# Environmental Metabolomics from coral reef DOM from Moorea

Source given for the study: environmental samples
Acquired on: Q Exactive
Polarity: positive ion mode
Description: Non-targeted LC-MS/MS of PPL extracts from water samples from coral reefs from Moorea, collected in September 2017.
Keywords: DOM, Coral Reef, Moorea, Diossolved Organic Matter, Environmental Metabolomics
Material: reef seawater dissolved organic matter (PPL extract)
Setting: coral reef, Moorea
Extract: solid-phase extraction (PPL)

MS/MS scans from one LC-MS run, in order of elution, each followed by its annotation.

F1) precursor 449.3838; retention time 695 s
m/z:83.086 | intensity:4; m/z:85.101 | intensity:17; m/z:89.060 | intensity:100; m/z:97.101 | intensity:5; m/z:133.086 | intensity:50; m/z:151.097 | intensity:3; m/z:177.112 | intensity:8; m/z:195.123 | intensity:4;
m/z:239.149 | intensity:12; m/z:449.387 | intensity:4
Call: Composition C25H53O6+; not identified further. Likely class: Organooxygen compounds. Estimated probability 0.98.
Assigned peaks: 85.101 C6H13+; 97.101 C7H13+; 239.149 C10H23O6+; 449.387 precursor

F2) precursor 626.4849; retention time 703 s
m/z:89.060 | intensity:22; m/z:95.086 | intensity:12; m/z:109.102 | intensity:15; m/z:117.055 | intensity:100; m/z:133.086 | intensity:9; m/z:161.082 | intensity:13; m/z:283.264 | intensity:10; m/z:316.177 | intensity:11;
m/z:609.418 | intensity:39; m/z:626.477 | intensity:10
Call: Ion C32H68NO10+, likely [M+NH4]+ of C32H64O10; structure open. Estimated probability 0.95.
Candidates for C32H64O10 [M+NH4]+, with the chance of each: CCCCCCCCCCCCCCCOCCOCCOCCOCCOCCOCCOCCOCC(=O)OC 14%; something else 86%
Assigned peaks: 89.060 C4H9O2+; 95.086 C7H11+; 109.102 C8H13+; 117.055 C5H9O3+; 133.086 C6H13O3+; 161.082 C7H13O4+; 283.264 C18H35O2+; 316.177 C15H26NO6+

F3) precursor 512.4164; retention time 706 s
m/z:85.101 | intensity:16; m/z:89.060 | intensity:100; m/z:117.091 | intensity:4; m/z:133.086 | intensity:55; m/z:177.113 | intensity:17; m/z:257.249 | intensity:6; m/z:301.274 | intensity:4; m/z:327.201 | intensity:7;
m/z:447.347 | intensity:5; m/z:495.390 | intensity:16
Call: Composition C26H58NO8+; not identified further. Likely class: Organooxygen compounds. Estimated probability 0.99.
Assigned peaks: 85.101 C6H13+; 89.060 C4H9O2+; 117.091 C6H13O2+; 133.086 C6H13O3+; 177.113 C8H17O4+; 327.201 C14H31O8+; 495.390 C26H55O8+

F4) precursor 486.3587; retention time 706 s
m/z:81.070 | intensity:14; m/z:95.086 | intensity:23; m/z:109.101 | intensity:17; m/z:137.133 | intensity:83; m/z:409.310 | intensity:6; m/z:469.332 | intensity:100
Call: Composition C30H48NO4+; not identified further. Estimated probability 1.00.
Assigned peaks: 81.070 C6H9+; 95.086 C7H11+; 109.101 C8H13+; 137.133 C10H17+; 409.310 C28H41O2+; 469.332 C30H45O4+

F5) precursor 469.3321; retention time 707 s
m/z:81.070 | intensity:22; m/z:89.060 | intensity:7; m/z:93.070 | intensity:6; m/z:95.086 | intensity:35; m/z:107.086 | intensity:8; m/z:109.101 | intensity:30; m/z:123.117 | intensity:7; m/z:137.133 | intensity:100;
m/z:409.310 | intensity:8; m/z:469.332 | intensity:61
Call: Composition C30H45O4+; not identified further. Estimated probability 1.00.
Assigned peaks: 81.070 C6H9+; 93.070 C7H9+; 95.086 C7H11+; 107.086 C8H11+; 109.101 C8H13+; 123.117 C9H15+; 137.133 C10H17+; 409.310 C28H41O2+; 469.332 precursor
